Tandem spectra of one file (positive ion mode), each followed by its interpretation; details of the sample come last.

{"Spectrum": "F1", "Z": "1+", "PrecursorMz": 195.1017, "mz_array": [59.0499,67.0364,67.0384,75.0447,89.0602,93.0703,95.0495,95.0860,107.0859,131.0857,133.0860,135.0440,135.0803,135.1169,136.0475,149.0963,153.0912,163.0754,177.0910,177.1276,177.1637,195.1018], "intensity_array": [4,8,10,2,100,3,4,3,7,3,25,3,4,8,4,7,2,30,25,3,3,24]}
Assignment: Composition C11H15O3+; not identified further. Observed at 5.4 min.
Peak assignments: 107.0859 C8H11+; 135.0803 C9H11O+; 149.0963 C10H13O+; 163.0754 C10H11O2+; 177.0910 C11H13O2+; 195.1018 C11H15O3+ (precursor)

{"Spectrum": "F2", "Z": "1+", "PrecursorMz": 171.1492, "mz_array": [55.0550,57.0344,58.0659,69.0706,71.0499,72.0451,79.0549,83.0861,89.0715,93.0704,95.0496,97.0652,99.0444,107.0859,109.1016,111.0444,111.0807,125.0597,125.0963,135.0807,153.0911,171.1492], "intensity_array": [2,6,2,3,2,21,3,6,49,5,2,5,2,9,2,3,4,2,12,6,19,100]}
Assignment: Likely formula C9H18N2O ([M+H]+, ion C9H19N2O+). Observed at 5.5 min.
Peak assignments: 55.0550 C4H7+; 57.0344 C3H5O+; 69.0706 C5H9+; 71.0499 C4H7O+; 72.0451 C3H6NO+; 79.0549 C6H7+; 83.0861 C6H11+; 89.0715 C3H9N2O+; 93.0704 C7H9+; 97.0652 C6H9O+; 107.0859 C8H11+; 109.1016 C8H13+; 111.0807 C7H11O+; 125.0963 C8H13O+; 171.1492 C9H19N2O+ (precursor)
Possible structures for C9H18N2O [M+H]+ (probability): 3-Cyclohexyl-1,1-dimethylurea, CN(C)C(=O)NC1CCCCC1: 22%; other: 78%

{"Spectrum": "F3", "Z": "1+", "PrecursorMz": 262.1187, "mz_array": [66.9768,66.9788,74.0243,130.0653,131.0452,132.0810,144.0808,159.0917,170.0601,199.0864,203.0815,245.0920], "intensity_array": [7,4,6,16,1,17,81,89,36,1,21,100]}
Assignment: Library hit: Trp-gly; C13H15N3O3; [M+H]+; NC(Cc1c[nH]c2ccccc12)C(=O)NCC(=O)O. No standard was run, so an isomer is possible. Observed at 5.5 min.
Peak assignments: 74.0243 C2H4NO2+; 130.0653 C9H8N+ indolylmethyl (quinolinium); 132.0810 C9H10N+ (*Cc1c[nH]c2ccccc12); 144.0808 C10H10N+; 159.0917 C10H11N2+ tryptophan immonium; 170.0601 C11H8NO+; 199.0864 C12H11N2O+; 203.0815 C11H11N2O2+; 245.0920 C13H13N2O3+

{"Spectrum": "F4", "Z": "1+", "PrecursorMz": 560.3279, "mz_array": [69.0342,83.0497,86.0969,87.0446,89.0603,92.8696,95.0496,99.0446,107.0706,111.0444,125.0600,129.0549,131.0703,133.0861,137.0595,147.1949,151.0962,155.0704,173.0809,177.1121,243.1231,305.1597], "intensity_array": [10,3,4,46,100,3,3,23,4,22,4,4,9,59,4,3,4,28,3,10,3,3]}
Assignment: Likely formula C24H46O13 ([M+NH4]+, ion C24H50NO13+). Observed at 5.6 min.
Peak assignments: 69.0342 C4H5O+; 87.0446 C4H7O2+; 89.0603 C4H9O2+; 99.0446 C5H7O2+; 107.0706 C4H11O3+; 111.0444 C6H7O2+; 125.0600 C7H9O2+; 131.0703 C6H11O3+; 133.0861 C6H13O3+; 137.0595 C8H9O2+; 151.0962 C6H15O4+; 155.0704 C8H11O3+; 177.1121 C8H17O4+

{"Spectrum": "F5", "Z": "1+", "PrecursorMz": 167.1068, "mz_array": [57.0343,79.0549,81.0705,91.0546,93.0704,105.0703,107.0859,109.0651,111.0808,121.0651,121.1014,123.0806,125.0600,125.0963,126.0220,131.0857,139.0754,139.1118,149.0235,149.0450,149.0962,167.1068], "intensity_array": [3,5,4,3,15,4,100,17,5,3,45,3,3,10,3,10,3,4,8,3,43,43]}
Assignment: Composition C10H15O2+; not identified further. Observed at 5.6 min.
Peak assignments: 79.0549 C6H7+; 93.0704 C7H9+; 105.0703 C8H9+; 107.0859 C8H11+; 109.0651 C7H9O+; 111.0808 C7H11O+; 121.1014 C9H13+; 125.0963 C8H13O+; 131.0857 C10H11+; 139.1118 C9H15O+; 149.0962 C10H13O+; 167.1068 C10H15O2+ (precursor)

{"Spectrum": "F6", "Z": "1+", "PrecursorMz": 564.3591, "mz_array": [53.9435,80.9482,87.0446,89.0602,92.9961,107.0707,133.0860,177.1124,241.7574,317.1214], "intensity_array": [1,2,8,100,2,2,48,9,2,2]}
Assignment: Best structure, with high confidence: dodecaethylene glycol, OCCOCCOCCOCCOCCOCCOCCOCCOCCOCCOCCOCCO (C24H50O13, [M+NH4]+). Observed at 5.6 min.
Peak assignments: 87.0446 C4H7O2+; 89.0602 C4H9O2+ (*CCOCCO); 133.0860 C6H13O3+ (*CCOCCOCCO); 177.1124 C8H17O4+ (*CCOCCOCCOCCO)
Possible structures for C24H50O13 [M+NH4]+ (probability): dodecaethylene glycol, OCCOCCOCCOCCOCCOCCOCCOCCOCCOCCOCCOCCO: 97%; other: 3%

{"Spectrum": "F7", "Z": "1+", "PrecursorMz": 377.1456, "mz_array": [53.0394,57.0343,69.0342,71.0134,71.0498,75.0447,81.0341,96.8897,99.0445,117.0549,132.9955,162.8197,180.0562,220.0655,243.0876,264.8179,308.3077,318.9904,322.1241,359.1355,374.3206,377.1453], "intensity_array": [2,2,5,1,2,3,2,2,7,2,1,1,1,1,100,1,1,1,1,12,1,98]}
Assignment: Riboflavin, C17H20N4O6, [M+H]+, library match (level 2). SMILES Cc1cc2nc3c(=O)[nH]c(=O)nc-3n(CC(O)C(O)C(O)CO)c2cc1C A positional isomer or stereoisomer could give the same spectrum. Observed at 5.6 min.
Peak assignments: 53.0394 C4H5+; 57.0343 C3H5O+; 69.0342 C4H5O+; 71.0134 C3H3O2+; 71.0498 C4H7O+; 75.0447 C3H7O2+; 81.0341 C5H5O+; 99.0445 C5H7O2+; 117.0549 C5H9O3+; 359.1355 C17H19N4O5+; 377.1453 C17H21N4O6+ (precursor)

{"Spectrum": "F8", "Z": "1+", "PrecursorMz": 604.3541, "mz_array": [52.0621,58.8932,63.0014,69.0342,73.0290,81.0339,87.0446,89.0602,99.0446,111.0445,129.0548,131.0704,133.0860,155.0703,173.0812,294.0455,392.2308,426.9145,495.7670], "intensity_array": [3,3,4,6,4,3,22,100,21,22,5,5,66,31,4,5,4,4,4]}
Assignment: Likely formula C26H50O14 ([M+NH4]+, ion C26H54NO14+). Observed at 5.8 min.
Peak assignments: 69.0342 C4H5O+; 73.0290 C3H5O2+; 87.0446 C4H7O2+; 89.0602 C4H9O2+; 99.0446 C5H7O2+; 111.0445 C6H7O2+; 129.0548 C6H9O3+; 131.0704 C6H11O3+; 133.0860 C6H13O3+; 155.0703 C8H11O3+; 173.0812 C8H13O4+; 294.0455 C9H12NO10+
Possible structures for C26H50O14 [M+NH4]+ (probability): OCCOCCOCCOCCOCCOC1COC2C(OCCOCCOCCOCCOCCO)COC12 (in silico): 11%; OCCOCCOCCOCCOCCOCCOC1COC2C(OCCOCCOCCOCCO)COC12 (in silico): 4%; other: 85%

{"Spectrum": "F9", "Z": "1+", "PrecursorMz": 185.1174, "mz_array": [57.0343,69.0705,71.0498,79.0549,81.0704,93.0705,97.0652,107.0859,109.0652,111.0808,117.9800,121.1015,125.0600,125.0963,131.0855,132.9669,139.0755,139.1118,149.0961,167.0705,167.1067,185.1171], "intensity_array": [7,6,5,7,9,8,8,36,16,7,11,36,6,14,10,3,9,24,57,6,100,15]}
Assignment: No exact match. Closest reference: Loliolide, CC1(C)CC(O)CC2(C)OC(=O)C=C12 ([M+H]+ 197.1172), shifted by -12.0000 (-C). Ion C10H17O3+, neutral C10H16O3. The link is tentative. Observed at 5.8 min.
Peak assignments: 69.0705 C5H9+; 71.0498 C4H7O+; 79.0549 C6H7+; 81.0704 C6H9+; 93.0705 C7H9+; 97.0652 C6H9O+; 107.0859 C8H11+; 109.0652 C7H9O+; 111.0808 C7H11O+; 121.1015 C9H13+; 125.0600 C7H9O2+; 125.0963 C8H13O+; 131.0855 C10H11+; 139.0755 C8H11O2+; 139.1118 C9H15O+; 149.0961 C10H13O+; 167.1067 C10H15O2+; 185.1171 C10H17O3+ (precursor)

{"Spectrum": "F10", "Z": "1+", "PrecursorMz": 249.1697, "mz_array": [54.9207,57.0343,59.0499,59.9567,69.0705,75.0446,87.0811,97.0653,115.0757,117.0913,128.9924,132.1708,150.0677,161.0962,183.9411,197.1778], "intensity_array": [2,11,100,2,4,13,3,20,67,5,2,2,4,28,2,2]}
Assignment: Likely formula C12H24O5 ([M+H]+, ion C12H25O5+). Likely class: Organooxygen compounds. Observed at 5.8 min.
Peak assignments: 57.0343 C3H5O+; 59.0499 C3H7O+; 69.0705 C5H9+; 75.0446 C3H7O2+; 97.0653 C6H9O+; 115.0757 C6H11O2+; 117.0913 C6H13O2+; 161.0962 C11H13O+

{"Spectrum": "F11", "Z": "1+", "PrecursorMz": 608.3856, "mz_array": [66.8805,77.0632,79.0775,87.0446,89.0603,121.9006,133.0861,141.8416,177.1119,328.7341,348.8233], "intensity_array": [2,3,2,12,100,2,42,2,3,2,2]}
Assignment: Best structure, with high confidence: HO-PEG13-OH, OCCOCCOCCOCCOCCOCCOCCOCCOCCOCCOCCOCCOCCO (C26H54O14, [M+NH4]+). Likely class: Organooxygen compounds. Observed at 5.8 min.
Peak assignments: 87.0446 C4H7O2+; 89.0603 C4H9O2+ (*CCOCCO); 133.0861 C6H13O3+ (*CCOCCOCCO)
Possible structures for C26H54O14 [M+NH4]+ (probability): HO-PEG13-OH, OCCOCCOCCOCCOCCOCCOCCOCCOCCOCCOCCOCCOCCO: 96%; other: 4%

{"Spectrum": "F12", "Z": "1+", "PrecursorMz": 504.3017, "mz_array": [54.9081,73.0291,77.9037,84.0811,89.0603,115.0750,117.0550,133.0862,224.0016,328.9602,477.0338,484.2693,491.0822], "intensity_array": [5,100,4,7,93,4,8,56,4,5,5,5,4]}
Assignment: Likely formula C21H42O12 ([M+NH4]+, ion C21H46NO12+). Observed at 5.8 min.
Peak assignments: 73.0291 C3H5O2+; 89.0603 C4H9O2+; 115.0750 C6H11O2+; 117.0550 C5H9O3+; 133.0862 C6H13O3+

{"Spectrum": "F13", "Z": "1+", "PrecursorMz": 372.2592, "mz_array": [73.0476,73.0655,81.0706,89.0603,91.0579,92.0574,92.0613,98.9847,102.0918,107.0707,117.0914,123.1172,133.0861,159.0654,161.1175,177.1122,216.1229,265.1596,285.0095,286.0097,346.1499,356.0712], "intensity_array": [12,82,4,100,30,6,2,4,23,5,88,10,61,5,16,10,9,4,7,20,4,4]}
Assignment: Composition C16H38NO8+; not identified further. Observed at 5.9 min.
Peak assignments: 73.0655 C4H9O+; 89.0603 C4H9O2+; 107.0707 C4H11O3+; 117.0914 C6H13O2+; 123.1172 C9H15+; 133.0861 C6H13O3+; 159.0654 C7H11O4+; 161.1175 C8H17O3+; 177.1122 C8H17O4+

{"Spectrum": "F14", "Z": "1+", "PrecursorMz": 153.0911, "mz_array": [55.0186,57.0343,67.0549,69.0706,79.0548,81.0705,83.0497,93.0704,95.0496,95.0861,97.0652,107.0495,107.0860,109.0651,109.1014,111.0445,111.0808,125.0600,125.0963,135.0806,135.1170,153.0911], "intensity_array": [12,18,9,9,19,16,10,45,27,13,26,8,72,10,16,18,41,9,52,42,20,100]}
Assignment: Composition C9H13O2+; not identified further. Observed at 5.9 min.
Peak assignments: 55.0186 C3H3O+; 57.0343 C3H5O+; 67.0549 C5H7+; 69.0706 C5H9+; 79.0548 C6H7+; 81.0705 C6H9+; 83.0497 C5H7O+; 93.0704 C7H9+; 95.0496 C6H7O+; 95.0861 C7H11+; 97.0652 C6H9O+; 107.0495 C7H7O+; 107.0860 C8H11+; 109.0651 C7H9O+; 109.1014 C8H13+; 111.0445 C6H7O2+; 111.0808 C7H11O+; 125.0600 C7H9O2+; 125.0963 C8H13O+; 135.0806 C9H11O+; 153.0911 C9H13O2+ (precursor)

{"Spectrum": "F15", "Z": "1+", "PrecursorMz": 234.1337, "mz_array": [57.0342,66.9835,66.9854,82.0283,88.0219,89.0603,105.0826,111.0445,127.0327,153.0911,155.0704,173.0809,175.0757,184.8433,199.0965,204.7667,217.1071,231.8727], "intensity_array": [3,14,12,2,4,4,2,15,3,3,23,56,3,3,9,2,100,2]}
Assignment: Composition C10H20NO5+; not identified further. Observed at 5.9 min.
Peak assignments: 89.0603 C4H9O2+; 111.0445 C6H7O2+; 155.0704 C8H11O3+; 173.0809 C8H13O4+; 199.0965 C10H15O4+; 217.1071 C10H17O5+

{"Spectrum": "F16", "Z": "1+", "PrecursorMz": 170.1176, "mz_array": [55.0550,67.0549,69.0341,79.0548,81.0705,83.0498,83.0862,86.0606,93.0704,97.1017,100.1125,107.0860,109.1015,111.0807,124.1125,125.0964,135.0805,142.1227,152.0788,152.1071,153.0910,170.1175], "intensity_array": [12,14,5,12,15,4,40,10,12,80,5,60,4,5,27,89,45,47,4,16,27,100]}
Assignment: Composition C9H16NO2+; not identified further. Observed at 5.9 min.
Peak assignments: 55.0550 C4H7+; 67.0549 C5H7+; 69.0341 C4H5O+; 79.0548 C6H7+; 81.0705 C6H9+; 83.0862 C6H11+; 86.0606 C4H8NO+; 93.0704 C7H9+; 97.1017 C7H13+; 100.1125 C6H14N+; 107.0860 C8H11+; 109.1015 C8H13+; 111.0807 C7H11O+; 124.1125 C8H14N+; 125.0964 C8H13O+; 135.0805 C9H11O+; 142.1227 C8H16NO+; 152.1071 C9H14NO+; 153.0910 C9H13O2+; 170.1175 C9H16NO2+ (precursor)
Possible structures for C9H17NO3 [M+H-H2O]+ (probability): 9-amino-9-oxononanoic acid, NC(=O)CCCCCCCC(=O)O: 10%; other: 90%

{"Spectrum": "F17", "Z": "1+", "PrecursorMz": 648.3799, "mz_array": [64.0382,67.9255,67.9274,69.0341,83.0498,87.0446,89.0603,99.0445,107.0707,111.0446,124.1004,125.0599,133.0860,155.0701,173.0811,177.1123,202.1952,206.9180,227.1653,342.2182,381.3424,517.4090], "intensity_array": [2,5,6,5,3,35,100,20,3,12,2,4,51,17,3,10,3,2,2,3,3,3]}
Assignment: Likely formula C28H54O15 ([M+NH4]+, ion C28H58NO15+). Observed at 5.9 min.
Peak assignments: 69.0341 C4H5O+; 87.0446 C4H7O2+; 89.0603 C4H9O2+; 99.0445 C5H7O2+; 111.0446 C6H7O2+; 133.0860 C6H13O3+; 155.0701 C8H11O3+; 177.1123 C8H17O4+
Possible structures for C28H54O15 [M+NH4]+ (probability): OCCOCCOCCOCCOCCOCCOC1COC2C(OCCOCCOCCOCCOCCO)COC12 (in silico): 14%; other: 86%

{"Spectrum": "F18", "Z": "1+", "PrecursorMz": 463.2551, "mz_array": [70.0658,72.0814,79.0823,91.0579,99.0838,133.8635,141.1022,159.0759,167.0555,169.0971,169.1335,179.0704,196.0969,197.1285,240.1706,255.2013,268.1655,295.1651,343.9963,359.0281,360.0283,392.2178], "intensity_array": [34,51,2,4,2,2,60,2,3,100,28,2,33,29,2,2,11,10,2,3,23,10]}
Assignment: Likely formula C23H34N4O6 ([M+H]+, ion C23H35N4O6+). Observed at 6.0 min.
Peak assignments: 70.0658 C4H8N+; 72.0814 C4H10N+; 141.1022 C7H13N2O+; 169.0971 C8H13N2O2+; 169.1335 C9H17N2O+; 196.0969 C10H14NO3+; 197.1285 C10H17N2O2+; 268.1655 C13H22N3O3+; 295.1651 C15H23N2O4+; 392.2178 C20H30N3O5+

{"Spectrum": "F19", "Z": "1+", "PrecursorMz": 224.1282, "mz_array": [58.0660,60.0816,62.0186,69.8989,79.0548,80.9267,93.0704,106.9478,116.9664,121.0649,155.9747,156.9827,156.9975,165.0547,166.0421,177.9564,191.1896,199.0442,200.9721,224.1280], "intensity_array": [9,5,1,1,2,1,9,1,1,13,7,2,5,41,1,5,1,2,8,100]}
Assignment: Composition C12H18NO3+; not identified further. Observed at 6.0 min.
Peak assignments: 58.0660 C3H8N+; 60.0816 C3H10N+; 79.0548 C6H7+; 93.0704 C7H9+; 121.0649 C8H9O+; 165.0547 C9H9O3+; 224.1280 C12H18NO3+ (precursor)

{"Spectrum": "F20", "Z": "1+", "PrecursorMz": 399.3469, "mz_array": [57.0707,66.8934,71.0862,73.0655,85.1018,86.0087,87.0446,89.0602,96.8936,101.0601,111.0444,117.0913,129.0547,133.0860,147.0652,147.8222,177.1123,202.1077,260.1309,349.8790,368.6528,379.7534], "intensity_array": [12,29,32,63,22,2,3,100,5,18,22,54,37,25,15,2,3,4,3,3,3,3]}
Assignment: Likely formula C24H46O4 ([M+H]+, ion C24H47O4+). Observed at 6.1 min.
Peak assignments: 57.0707 C4H9+; 71.0862 C5H11+; 73.0655 C4H9O+; 85.1018 C6H13+; 101.0601 C5H9O2+; 111.0444 C6H7O2+; 117.0913 C6H13O2+; 129.0547 C6H9O3+; 147.0652 C6H11O4+
Possible structures for C24H46O4 [M+H]+ (probability): bis(7-methyloctyl) hexanedioate, CC(C)CCCCCCOC(=O)CCCCC(=O)OCCCCCCC(C)C: 7%; 6-(16-methylheptadecoxy)-6-oxohexanoic acid, CC(C)CCCCCCCCCCCCCCCOC(=O)CCCCC(=O)O: 6%; 6-octadecoxy-6-oxohexanoic acid, CCCCCCCCCCCCCCCCCCOC(=O)CCCCC(=O)O: 3%; other: 84%

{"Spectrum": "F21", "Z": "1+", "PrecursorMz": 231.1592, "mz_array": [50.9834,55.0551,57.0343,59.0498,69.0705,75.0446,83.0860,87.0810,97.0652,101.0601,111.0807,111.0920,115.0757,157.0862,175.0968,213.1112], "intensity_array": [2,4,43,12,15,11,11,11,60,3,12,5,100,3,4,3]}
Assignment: Composition C12H23O4+; not identified further. Observed at 6.1 min.
Peak assignments: 55.0551 C4H7+; 57.0343 C3H5O+; 59.0498 C3H7O+; 69.0705 C5H9+; 75.0446 C3H7O2+; 83.0860 C6H11+; 87.0810 C5H11O+; 97.0652 C6H9O+; 111.0807 C7H11O+; 115.0757 C6H11O2+; 175.0968 C8H15O4+

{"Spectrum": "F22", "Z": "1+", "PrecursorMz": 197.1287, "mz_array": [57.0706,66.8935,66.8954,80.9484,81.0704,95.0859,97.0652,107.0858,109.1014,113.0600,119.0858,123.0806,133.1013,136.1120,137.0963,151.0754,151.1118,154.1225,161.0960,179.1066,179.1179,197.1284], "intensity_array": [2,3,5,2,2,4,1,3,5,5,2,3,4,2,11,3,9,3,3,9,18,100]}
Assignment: Composition C10H17N2O2+; not identified further. Observed at 6.2 min.
Peak assignments: 57.0706 C4H9+; 81.0704 C6H9+; 95.0859 C7H11+; 97.0652 C6H9O+; 107.0858 C8H11+; 109.1014 C8H13+; 113.0600 C6H9O2+; 119.0858 C9H11+; 123.0806 C8H11O+; 136.1120 C9H14N+; 137.0963 C9H13O+; 151.0754 C9H11O2+; 154.1225 C9H16NO+; 179.1179 C10H15N2O+; 197.1284 C10H17N2O2+ (precursor)

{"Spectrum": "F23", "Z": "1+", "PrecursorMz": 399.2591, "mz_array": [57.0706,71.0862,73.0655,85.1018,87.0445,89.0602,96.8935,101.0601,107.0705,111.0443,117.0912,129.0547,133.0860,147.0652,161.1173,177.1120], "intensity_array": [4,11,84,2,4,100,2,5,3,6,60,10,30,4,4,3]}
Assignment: Tentative composition C18H39O9+. Likely class: Organooxygen compounds. Observed at 6.2 min.
Peak assignments: 71.0862 C5H11+; 73.0655 C4H9O+; 89.0602 C4H9O2+; 101.0601 C5H9O2+; 111.0443 C6H7O2+; 117.0912 C6H13O2+; 129.0547 C6H9O3+; 133.0860 C6H13O3+; 161.1173 C8H17O3+
Possible structures for C18H38O9 [M+H]+ (probability): COCCOCCOCCOCCOCCOCCOCCOCCOC: 29%; 3,6,9,12,15,18,21,24-octaoxahexacosan-1-ol, CCOCCOCCOCCOCCOCCOCCOCCOCCO: 27%; other: 44%

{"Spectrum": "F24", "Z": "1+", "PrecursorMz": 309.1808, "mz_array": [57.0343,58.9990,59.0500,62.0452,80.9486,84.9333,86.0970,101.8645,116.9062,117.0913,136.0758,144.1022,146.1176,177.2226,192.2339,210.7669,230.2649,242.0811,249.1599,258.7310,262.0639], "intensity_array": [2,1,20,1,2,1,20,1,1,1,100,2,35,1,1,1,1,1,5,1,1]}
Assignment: Likely formula C16H24N2O4 ([M+H]+, ion C16H25N2O4+). Likely class: Carboxylic acids and derivatives. Observed at 6.3 min.
Peak assignments: 59.0500 C3H7O+; 86.0970 C5H12N+; 136.0758 C8H10NO+; 146.1176 C7H16NO2+; 249.1599 C14H21N2O2+
Possible structures for C16H24N2O4 [M+H]+ (probability): COC(=O)C(CC(C)C)NC(=O)C(N)Cc1ccc(O)cc1 (in silico): 21%; other: 79%

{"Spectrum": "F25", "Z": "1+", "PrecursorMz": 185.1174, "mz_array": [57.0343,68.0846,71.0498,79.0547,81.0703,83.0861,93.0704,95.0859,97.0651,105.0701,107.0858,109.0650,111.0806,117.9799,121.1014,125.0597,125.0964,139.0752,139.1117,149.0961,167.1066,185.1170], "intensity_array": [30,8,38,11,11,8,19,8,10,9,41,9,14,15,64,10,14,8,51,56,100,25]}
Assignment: Likely formula C10H16O3 ([M+H]+, ion C10H17O3+). Observed at 6.3 min.
Peak assignments: 57.0343 C3H5O+; 71.0498 C4H7O+; 79.0547 C6H7+; 81.0703 C6H9+; 83.0861 C6H11+; 93.0704 C7H9+; 95.0859 C7H11+; 97.0651 C6H9O+; 105.0701 C8H9+; 107.0858 C8H11+; 109.0650 C7H9O+; 111.0806 C7H11O+; 121.1014 C9H13+; 125.0597 C7H9O2+; 125.0964 C8H13O+; 139.0752 C8H11O2+; 139.1117 C9H15O+; 149.0961 C10H13O+; 167.1066 C10H15O2+; 185.1170 C10H17O3+ (precursor)

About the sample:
Species named by the depositors: Bathymodiolus antarcticus|1684310
MS platform: Q Exactive
Preparation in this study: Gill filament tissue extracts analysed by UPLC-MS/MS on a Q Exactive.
Material: gill filament
Project: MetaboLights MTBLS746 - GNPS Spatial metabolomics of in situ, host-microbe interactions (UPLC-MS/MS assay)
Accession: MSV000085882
